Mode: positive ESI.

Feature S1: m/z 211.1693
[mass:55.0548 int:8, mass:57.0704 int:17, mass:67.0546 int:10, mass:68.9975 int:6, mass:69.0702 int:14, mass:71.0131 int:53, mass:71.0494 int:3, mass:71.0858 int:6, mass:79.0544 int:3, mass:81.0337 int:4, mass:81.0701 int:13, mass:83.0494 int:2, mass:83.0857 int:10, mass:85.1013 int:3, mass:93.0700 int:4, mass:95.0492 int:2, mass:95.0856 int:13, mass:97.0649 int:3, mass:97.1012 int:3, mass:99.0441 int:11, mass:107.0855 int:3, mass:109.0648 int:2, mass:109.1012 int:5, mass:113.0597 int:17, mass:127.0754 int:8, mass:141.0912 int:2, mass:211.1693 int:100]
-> The ion is C13H23O2+. Elutes at 457 s.

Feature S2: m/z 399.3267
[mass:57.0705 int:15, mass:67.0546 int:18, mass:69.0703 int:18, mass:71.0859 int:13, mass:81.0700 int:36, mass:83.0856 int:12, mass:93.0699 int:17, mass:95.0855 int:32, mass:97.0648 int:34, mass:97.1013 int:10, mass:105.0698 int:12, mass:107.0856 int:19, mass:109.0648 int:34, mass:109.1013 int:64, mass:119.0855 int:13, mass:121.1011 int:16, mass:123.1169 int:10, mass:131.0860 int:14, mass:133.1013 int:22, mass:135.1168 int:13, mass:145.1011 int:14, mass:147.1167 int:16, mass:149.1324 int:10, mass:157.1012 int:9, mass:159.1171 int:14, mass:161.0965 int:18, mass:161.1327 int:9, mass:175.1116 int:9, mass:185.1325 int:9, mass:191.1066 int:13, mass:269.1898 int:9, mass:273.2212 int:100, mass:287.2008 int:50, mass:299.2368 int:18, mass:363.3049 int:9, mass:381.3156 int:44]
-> Fragments: 381.3156 C27H41O+, 287.2008 C19H27O2+, 273.2212 C19H29O+, 109.1013 C8H13+. The ion is C27H43O2+. Elutes at 458 s.

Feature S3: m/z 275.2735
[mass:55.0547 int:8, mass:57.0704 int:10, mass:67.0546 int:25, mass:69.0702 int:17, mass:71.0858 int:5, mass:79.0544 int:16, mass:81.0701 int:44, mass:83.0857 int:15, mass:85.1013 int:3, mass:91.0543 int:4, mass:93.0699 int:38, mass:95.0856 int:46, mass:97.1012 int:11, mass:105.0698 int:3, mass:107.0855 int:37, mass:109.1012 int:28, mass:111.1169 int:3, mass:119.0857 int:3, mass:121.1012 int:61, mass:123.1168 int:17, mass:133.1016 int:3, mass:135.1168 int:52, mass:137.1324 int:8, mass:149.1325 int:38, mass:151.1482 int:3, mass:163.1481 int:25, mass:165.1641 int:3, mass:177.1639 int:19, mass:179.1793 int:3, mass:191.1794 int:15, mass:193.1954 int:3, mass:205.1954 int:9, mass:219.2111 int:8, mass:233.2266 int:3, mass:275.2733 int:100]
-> Peaks explained: 95.0856 C7H11+, 81.0701 C6H9+. The ion is C20H35+. Elutes at 459 s.

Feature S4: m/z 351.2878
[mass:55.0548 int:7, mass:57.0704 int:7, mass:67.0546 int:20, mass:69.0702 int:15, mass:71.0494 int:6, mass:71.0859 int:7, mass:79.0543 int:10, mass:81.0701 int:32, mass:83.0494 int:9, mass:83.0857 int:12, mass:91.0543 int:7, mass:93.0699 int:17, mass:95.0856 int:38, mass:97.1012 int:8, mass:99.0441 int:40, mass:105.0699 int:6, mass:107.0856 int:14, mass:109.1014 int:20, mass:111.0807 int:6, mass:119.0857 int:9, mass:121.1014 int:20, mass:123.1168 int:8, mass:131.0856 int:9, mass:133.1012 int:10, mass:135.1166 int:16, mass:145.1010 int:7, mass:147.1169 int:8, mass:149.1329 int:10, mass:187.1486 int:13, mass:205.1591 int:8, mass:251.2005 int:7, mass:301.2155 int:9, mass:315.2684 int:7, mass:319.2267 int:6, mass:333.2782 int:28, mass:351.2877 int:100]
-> Peaks explained: 333.2782 C22H37O2+, 109.1014 C8H13+, 99.0441 C5H7O2+, 95.0856 C7H11+, 81.0701 C6H9+, 67.0546 C5H7+. The ion is C22H39O3+. Elutes at 459 s.

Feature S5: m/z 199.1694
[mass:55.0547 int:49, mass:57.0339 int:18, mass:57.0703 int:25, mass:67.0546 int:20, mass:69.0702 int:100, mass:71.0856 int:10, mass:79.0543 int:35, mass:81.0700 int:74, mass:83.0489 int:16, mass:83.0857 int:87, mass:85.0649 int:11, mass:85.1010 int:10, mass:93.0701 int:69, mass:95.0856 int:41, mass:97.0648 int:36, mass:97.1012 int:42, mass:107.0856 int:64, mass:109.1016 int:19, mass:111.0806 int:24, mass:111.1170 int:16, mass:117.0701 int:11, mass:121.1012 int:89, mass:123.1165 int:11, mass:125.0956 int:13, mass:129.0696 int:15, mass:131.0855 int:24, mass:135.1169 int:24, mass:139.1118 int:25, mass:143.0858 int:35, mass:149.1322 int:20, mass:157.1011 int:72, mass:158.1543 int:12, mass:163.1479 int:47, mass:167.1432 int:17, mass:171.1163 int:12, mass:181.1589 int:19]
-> Fragment formulas: 83.0857 C6H11+, 69.0702 C5H9+. The ion is C12H23O2+. Elutes at 461 s.

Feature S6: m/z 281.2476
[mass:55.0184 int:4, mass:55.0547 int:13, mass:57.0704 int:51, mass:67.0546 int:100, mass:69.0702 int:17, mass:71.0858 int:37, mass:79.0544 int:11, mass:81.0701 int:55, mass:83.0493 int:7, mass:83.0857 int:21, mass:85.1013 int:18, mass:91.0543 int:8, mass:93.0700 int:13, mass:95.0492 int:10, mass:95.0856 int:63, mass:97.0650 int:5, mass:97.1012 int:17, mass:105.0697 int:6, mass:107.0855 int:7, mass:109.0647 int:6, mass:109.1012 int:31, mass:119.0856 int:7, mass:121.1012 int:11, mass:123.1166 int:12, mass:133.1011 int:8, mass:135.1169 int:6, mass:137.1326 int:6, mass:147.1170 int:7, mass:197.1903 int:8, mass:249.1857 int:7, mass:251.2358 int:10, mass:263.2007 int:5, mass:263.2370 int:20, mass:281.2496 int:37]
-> The ion is C18H33O2+. Elutes at 461 s.
Candidates for C18H34O3 [M+H-H2O]+, with the chance of each: 10-Oxooctadecanoic acid, CCCCCCCCC(=O)CCCCCCCCC(=O)O (0.30); FA 18:1+1O, CCCCCCCCC1OC1CCCCCCCC(=O)O (0.03); something else (0.67)

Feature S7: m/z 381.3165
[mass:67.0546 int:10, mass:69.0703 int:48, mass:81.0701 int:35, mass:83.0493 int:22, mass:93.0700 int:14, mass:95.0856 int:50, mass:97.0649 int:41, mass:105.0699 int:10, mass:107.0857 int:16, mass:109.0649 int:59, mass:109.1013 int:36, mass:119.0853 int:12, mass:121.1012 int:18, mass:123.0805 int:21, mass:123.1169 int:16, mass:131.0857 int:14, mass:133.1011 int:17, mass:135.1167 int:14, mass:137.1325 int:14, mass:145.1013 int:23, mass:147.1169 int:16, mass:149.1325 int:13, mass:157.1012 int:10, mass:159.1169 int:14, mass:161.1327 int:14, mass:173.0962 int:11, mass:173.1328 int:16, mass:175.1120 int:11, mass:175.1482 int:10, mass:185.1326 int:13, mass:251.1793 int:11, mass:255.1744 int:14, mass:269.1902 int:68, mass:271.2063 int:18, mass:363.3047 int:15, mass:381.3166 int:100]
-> The ion is C27H41O+. Likely class: Steroids and steroid derivatives. Elutes at 462 s.

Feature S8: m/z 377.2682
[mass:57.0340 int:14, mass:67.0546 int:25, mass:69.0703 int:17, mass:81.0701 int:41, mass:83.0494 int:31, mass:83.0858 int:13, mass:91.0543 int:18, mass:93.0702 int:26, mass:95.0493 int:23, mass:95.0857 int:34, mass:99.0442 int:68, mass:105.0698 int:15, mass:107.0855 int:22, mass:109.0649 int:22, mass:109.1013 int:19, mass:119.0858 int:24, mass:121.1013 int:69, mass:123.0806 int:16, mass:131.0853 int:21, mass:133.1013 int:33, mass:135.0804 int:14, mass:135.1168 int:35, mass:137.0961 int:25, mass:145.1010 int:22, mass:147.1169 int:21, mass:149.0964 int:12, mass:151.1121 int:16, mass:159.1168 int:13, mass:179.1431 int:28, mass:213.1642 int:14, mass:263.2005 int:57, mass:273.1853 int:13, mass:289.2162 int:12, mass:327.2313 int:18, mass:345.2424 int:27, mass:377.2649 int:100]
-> The ion is C23H37O4+. Another ion of the same compound would help confirm this. Elutes at 463 s.

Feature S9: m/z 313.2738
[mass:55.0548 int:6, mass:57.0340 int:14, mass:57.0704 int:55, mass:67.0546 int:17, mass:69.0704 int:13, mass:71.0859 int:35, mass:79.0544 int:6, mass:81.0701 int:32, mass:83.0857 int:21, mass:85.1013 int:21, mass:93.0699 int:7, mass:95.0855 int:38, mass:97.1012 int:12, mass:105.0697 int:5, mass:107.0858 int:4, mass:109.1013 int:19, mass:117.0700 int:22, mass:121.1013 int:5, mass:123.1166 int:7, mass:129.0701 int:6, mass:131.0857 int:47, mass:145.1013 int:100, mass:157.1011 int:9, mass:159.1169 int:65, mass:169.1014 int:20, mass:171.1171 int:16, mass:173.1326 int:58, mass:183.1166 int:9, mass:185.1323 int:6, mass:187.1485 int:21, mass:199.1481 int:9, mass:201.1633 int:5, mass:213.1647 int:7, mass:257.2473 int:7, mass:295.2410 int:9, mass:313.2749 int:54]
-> Fragment formulas: 117.0700 C9H9+, 95.0855 C7H11+, 83.0857 C6H11+, 81.0701 C6H9+, 71.0859 C5H11+, 57.0704 C4H9+. The ion is C19H37O3+. Elutes at 465 s.

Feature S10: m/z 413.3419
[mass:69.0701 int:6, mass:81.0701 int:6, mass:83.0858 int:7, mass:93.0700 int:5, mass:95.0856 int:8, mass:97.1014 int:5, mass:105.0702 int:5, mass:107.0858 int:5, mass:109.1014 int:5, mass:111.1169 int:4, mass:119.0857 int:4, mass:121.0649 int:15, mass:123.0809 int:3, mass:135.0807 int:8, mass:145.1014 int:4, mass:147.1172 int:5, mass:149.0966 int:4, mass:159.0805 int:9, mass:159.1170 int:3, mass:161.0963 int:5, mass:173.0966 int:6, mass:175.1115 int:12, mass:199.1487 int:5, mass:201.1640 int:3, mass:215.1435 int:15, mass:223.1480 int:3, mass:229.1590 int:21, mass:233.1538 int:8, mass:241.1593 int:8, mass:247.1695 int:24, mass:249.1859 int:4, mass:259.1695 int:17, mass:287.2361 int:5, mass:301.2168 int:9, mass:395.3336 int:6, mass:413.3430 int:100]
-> Assigned ions: 259.1695 C17H23O2+, 247.1695 C16H23O2+, 229.1590 C16H21O+. The ion is C28H45O2+. Elutes at 469 s.

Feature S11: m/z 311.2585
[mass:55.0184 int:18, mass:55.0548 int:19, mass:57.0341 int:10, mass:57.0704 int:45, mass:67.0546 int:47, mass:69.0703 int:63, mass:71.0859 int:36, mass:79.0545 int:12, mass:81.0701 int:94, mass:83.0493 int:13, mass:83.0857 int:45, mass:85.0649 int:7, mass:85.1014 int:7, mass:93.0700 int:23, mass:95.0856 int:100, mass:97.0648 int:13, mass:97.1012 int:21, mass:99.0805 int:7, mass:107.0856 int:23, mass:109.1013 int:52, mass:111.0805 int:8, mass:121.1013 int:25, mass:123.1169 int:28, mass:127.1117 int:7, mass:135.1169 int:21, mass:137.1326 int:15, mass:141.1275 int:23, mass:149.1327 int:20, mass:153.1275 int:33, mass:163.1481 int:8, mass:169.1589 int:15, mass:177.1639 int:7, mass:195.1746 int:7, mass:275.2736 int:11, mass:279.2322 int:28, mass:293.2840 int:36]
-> Fragment formulas: 95.0856 C7H11+, 81.0701 C6H9+, 69.0703 C5H9+. The ion is C19H35O3+. Likely class: Fatty Acyls. Elutes at 470 s.

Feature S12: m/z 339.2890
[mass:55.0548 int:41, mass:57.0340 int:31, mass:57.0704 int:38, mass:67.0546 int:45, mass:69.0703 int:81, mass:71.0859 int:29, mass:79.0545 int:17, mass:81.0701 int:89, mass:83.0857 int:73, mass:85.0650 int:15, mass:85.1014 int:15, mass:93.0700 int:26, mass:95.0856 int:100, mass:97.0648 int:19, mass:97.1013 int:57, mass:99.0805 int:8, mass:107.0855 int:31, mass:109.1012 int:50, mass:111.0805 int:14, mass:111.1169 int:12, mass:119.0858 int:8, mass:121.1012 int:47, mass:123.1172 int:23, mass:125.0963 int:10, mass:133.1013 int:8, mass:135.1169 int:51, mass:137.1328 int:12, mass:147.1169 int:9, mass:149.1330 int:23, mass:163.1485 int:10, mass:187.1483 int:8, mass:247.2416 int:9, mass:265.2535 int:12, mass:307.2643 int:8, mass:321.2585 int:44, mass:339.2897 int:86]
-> Fragments: 109.1012 C8H13+, 97.1013 C7H13+, 95.0856 C7H11+, 83.0857 C6H11+, 81.0701 C6H9+, 69.0703 C5H9+. C21H39O3+; most likely C21H40O4 as [M+H-H2O]+. No structure assigned. Likely class: Glycerolipids. Elutes at 471 s.

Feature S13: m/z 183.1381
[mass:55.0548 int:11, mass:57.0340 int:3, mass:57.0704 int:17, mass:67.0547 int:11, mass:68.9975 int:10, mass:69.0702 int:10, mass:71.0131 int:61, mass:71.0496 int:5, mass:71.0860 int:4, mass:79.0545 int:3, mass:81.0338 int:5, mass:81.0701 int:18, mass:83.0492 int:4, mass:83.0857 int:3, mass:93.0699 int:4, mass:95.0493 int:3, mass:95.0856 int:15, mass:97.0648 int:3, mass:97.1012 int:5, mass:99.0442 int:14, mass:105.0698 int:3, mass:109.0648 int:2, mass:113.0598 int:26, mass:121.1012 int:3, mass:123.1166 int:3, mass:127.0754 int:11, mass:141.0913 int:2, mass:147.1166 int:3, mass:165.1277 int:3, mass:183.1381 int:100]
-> Assigned ions: 113.0598 C6H9O2+, 71.0131 C3H3O2+. The ion is C11H19O2+. Elutes at 473 s.

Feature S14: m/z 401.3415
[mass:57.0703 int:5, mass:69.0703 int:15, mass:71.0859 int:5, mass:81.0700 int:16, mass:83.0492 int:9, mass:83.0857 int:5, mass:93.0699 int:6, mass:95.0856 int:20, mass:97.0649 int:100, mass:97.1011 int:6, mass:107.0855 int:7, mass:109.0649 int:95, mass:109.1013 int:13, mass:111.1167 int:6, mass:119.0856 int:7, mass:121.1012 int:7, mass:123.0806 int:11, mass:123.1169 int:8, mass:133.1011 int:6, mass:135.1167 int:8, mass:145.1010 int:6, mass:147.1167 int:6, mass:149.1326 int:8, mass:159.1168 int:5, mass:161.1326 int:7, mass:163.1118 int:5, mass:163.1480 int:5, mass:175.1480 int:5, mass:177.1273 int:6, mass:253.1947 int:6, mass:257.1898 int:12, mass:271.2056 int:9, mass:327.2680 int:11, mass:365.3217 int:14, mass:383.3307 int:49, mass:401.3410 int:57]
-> Fragments: 383.3307 C27H43O+, 109.0649 C7H9O+, 97.0649 C6H9O+. C27H45O2+; most likely C27H44O2 as [M+H]+. No structure assigned. Likely class: Steroids and steroid derivatives. Elutes at 474 s.
Candidates for C27H44O2 [M+H]+, with the chance of each: CC(C)CC(O)CC(C)C1CCC2C3CCC4=CC(=O)CCC4(C)C3CCC12C (0.23); 3-oxocholest-4-en-26-ol, CC(CO)CCCC(C)C1CCC2C3CCC4=CC(=O)CCC4(C)C3CCC12C (0.08); CC(CCCC(C)(C)O)C1CCC2C3CC=C4CC(=O)CCC4(C)C3CCC12C (0.03); something else (0.66)

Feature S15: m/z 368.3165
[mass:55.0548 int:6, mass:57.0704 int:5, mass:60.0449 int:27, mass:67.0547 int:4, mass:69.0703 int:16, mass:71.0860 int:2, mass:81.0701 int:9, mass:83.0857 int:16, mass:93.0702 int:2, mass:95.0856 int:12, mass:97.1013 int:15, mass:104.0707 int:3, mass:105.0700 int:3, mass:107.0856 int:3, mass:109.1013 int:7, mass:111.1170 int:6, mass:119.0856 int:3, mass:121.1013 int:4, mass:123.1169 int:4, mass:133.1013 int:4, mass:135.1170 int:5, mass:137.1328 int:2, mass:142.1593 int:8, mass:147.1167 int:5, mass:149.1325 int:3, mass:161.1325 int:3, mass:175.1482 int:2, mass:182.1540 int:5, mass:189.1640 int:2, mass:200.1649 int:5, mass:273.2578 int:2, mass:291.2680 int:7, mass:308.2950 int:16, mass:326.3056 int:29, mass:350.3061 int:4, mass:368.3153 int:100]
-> Main product ions: 326.3056 C20H40NO2+, 60.0449 C2H6NO+. Ion formula probably C22H42NO3+. Elutes at 475 s.

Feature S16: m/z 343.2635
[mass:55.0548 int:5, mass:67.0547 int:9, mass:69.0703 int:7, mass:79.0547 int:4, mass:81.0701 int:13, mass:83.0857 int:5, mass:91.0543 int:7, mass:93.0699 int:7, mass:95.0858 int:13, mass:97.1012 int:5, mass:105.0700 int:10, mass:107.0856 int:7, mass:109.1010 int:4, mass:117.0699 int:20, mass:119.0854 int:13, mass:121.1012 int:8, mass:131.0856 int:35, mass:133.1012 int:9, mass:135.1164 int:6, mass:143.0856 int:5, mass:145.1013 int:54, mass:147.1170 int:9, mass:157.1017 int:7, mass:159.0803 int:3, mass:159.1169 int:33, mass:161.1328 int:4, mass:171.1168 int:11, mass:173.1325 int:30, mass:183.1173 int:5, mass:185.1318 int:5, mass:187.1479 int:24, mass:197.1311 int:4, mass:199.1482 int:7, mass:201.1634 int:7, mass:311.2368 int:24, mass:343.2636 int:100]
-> Assigned ions: 311.2368 C22H31O+, 187.1479 C14H19+, 173.1325 C13H17+, 119.0854 C9H11+, 117.0699 C9H9+, 95.0858 C7H11+. The ion is C23H35O2+. Elutes at 477 s.

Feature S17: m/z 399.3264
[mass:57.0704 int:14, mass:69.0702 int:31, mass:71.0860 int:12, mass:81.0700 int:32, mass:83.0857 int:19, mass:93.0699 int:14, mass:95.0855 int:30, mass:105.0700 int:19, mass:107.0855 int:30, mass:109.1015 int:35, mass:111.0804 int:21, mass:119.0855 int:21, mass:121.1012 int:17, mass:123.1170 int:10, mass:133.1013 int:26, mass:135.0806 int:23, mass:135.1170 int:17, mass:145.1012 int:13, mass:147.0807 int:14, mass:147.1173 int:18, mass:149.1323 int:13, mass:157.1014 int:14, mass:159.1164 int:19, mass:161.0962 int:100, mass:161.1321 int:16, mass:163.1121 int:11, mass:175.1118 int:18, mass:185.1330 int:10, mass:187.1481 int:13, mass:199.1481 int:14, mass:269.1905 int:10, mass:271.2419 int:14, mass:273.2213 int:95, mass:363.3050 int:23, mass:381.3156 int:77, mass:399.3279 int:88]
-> Peaks explained: 381.3156 C27H41O+, 273.2213 C19H29O+, 161.0962 C11H13O+. The ion is C27H43O2+. Elutes at 481 s.
Candidates for C27H42O2 [M+H]+, with the chance of each: CC(C)=CCCC(C)C1CC(=O)C2=C3CCC4CC(O)CCC4(C)C3CCC21C (0.21); C=C1CCC(O)CC1=CC=C1CCCC2(C=O)C1CCC2C(C)CCCC(C)C (0.06); C=C1CCC(O)CC1=CC=C1CCCC2(C)C1CC(=O)C2C(C)CCCC(C)C (0.05); C=C1CCC(O)CC1=CC=C1CCCC2(C)C1C(=O)CC2C(C)CCCC(C)C (0.05); something else (0.63)

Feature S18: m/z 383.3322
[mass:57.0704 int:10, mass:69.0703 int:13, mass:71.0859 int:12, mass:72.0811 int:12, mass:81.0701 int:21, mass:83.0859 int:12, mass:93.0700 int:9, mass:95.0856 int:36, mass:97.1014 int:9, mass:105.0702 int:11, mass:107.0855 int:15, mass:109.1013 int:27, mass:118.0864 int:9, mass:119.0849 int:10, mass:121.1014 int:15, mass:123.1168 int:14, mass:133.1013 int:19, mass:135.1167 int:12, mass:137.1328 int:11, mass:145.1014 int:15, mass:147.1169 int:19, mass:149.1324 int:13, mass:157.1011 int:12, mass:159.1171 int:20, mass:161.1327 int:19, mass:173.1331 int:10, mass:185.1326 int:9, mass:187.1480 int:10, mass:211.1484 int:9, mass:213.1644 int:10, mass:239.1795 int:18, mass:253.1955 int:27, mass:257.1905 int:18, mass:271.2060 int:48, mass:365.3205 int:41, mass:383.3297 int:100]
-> The ion is C27H43O+. Likely class: Steroids and steroid derivatives. Elutes at 487 s.

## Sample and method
Source given for the study: environmental samples
Instrument: Q Exactive
This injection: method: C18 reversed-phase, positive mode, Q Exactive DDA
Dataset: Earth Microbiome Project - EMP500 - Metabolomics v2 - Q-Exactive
